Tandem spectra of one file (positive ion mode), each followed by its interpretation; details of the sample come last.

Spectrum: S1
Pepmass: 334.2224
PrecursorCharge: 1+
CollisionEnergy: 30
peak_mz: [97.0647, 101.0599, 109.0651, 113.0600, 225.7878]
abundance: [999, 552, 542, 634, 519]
label: ["C6H9O+", "C5H9O2+", "C7H9O+", "C6H9O2+", null]
Annotation: The ion is C16H32NO6+. RT 1001 s.

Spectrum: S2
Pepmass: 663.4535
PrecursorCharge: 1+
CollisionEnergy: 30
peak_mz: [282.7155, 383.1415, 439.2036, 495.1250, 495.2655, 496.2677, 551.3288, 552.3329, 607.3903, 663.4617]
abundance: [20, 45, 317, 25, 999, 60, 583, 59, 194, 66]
label: [null, null, "C26H32O4P+", null, "C30H40O4P+ loss of C12H24", null, "C34H48O4P+ loss of C8H16", null, "C38H56O4P+ loss of C4H8", null]
Annotation: Tris(2,4-di-tert-butylphenyl)phosphate, C42H63O4P, [M+H]+, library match (level 2). SMILES CC(C)(C)c1ccc(OP(=O)(Oc2ccc(C(C)(C)C)cc2C(C)(C)C)Oc2ccc(C(C)(C)C)cc2C(C)(C)C)c(C(C)(C)C)c1. Compound class: Organic acids and derivatives > Organic phosphoric acids and derivatives. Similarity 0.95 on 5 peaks. RT 1005 s.

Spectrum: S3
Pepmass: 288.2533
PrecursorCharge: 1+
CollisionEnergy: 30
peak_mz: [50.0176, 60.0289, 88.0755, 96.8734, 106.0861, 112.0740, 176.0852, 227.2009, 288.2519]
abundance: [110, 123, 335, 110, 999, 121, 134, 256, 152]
label: [null, null, "C4H10NO+", null, "C4H12NO2+ loss of C12H22O", null, null, "C14H27O2+ loss of C2H7NO", "C16H34NO3+ (precursor)"]
Annotation: Lauryl diethanolamide, CCCCCCCCCCCC(=O)N(CCO)CCO or a close isomer (C16H33NO3, [M+H]+). Likely class: Fatty Acyls. RT 1006 s.
Possible structures for C16H33NO3 [M+H]+ (probability): 0.15 Lauryl diethanolamide, CCCCCCCCCCCC(=O)N(CCO)CCO; 0.85 none of these

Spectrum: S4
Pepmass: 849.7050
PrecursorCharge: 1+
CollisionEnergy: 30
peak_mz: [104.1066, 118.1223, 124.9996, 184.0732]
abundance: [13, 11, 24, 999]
label: [null, null, null, "C5H15NO4P+"]
Annotation: The ion is C47H98N2O8P+. RT 1004 s.

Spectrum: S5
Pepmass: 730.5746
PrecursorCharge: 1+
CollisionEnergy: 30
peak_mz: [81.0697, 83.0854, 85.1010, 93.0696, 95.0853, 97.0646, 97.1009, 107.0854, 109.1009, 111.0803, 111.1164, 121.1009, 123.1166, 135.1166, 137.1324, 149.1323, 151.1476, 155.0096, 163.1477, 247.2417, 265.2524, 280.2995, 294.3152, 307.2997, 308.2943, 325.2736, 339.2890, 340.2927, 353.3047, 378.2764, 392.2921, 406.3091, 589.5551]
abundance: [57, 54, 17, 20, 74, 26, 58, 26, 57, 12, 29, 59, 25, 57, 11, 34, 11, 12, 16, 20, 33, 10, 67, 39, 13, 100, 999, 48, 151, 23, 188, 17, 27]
label: ["C6H9+", "C6H11+", null, null, "C7H11+", null, "C7H13+", null, "C8H13+", null, null, "C9H13+", null, "C10H15+", null, null, null, null, null, null, null, null, "C20H40N+", null, null, "C20H37O3+", "C21H39O3+", null, "C22H41O3+", null, "C20H43NO4P+", null, null]
Annotation: The ion is C41H81NO7P+. Likely class: Glycerophospholipids. RT 1007 s.

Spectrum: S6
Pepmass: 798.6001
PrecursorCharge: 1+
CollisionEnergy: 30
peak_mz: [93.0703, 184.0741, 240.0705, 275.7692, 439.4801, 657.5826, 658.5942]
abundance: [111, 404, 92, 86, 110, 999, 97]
label: ["C7H9+", null, null, null, null, null, null]
Annotation: The ion is C45H85NO8P+. Likely class: Glycerophospholipids. RT 1003 s.

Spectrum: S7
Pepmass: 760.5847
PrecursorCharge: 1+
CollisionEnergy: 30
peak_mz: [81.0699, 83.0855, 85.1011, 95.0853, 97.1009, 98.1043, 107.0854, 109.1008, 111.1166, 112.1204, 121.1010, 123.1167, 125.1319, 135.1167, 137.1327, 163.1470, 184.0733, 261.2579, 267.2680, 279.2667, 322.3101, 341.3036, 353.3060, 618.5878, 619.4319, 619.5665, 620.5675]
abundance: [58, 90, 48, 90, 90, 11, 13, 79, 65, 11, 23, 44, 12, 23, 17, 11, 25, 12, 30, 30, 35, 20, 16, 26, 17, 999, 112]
label: ["C6H9+", "C6H11+", "C6H13+", "C7H11+", "C7H13+", null, null, "C8H13+", "C8H15+", null, null, "C9H15+", null, null, null, null, null, null, null, null, null, null, null, null, null, "C40H75O4+ loss of C2H8NO4P", null]
Annotation: PE 37:1, C42H82NO8P, [M+H]+; phosphatidylethanolamine by its class-specific fragments. RT 1002 s.

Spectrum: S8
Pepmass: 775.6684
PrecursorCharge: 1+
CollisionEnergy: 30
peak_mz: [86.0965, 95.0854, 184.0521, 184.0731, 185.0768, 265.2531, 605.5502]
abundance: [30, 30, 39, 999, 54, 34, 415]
label: [null, null, null, "C5H15NO4P+", null, null, null]
Annotation: Level 3: SM 39:0;O2 | C44H91N2O6P | [M+H]+. RT 1005 s.

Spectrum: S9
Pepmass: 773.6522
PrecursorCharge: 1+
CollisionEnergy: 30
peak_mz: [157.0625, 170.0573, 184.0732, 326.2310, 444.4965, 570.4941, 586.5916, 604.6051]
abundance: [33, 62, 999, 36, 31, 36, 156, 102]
label: [null, "C4H13NO4P+", "C5H15NO4P+", null, null, null, "C40H76NO+ loss of C4H14NO5P", null]
Annotation: [M+H]+ of SM 39:1;O2, C44H89N2O6P (rule-based lipid annotation). RT 1006 s.

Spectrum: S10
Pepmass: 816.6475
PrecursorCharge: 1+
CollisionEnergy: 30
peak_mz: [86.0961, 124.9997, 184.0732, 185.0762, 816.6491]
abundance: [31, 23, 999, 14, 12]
label: [null, null, "C5H15NO4P+", null, "C46H91NO8P+ (precursor)"]
Annotation: Likely formula C46H90NO8P ([M+H]+, ion C46H91NO8P+). Likely class: Glycerophospholipids. RT 1003 s.

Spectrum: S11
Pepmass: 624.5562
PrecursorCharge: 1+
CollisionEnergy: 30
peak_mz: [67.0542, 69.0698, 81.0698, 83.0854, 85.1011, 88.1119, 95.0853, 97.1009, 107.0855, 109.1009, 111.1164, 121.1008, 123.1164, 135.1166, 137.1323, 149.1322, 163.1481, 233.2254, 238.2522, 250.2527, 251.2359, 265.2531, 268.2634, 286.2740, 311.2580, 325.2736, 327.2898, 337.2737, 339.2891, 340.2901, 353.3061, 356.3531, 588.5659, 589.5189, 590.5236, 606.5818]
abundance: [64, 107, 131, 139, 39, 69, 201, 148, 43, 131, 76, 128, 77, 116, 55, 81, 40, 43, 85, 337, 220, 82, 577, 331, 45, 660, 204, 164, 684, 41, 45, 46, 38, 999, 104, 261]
label: ["C5H7+", "C5H9+", "C6H9+", "C6H11+", null, null, "C7H11+", "C7H13+", "C8H11+", "C8H13+", "C8H15+", "C9H13+", "C9H15+", "C10H15+", "C10H17+", "C11H17+", null, "C17H29+", "C16H32N+", "C17H32N+", "C17H31O+", null, "C17H34NO+", "C17H36NO2+", "C19H35O3+", "C20H37O3+", null, "C21H37O3+", "C21H39O3+", null, null, null, null, "C38H69O4+ loss of H2O + NH3", null, null]
Annotation: The ion is C38H74NO5+. Likely class: Glycerolipids. RT 1004 s.

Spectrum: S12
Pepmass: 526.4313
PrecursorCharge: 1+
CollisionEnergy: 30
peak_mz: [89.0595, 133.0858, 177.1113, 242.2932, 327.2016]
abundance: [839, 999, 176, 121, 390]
label: [null, null, null, null, "C14H31O8+ loss of C13H29N"]
Annotation: Likely formula C27H56O8 ([M+NH4]+, ion C27H60NO8+). Likely class: Organooxygen compounds. RT 1001 s.
Possible structures for C27H56O8 [M+NH4]+ (probability): 0.19 CCCCCCCCCCCCCOCCOCCOCCOCCOCCOCCOCCO; 0.10 CCCCCCCCCCCC(C)OCCOCCOCCOCCOCCOCCOCCO (in silico); 0.71 none of these

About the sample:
Source: Caenorhabditis elegans
Acquired on: Thermo Orbitrap ID-X Tribrid
This injection: material: whole worms (day 1 adults); time: day 1 adult; method: positive mode lipidomics, C18; medium: NGM plates with OP50, 51 mM NaCl; genotype: wild type; sample source: C.Elegans tissue
Title: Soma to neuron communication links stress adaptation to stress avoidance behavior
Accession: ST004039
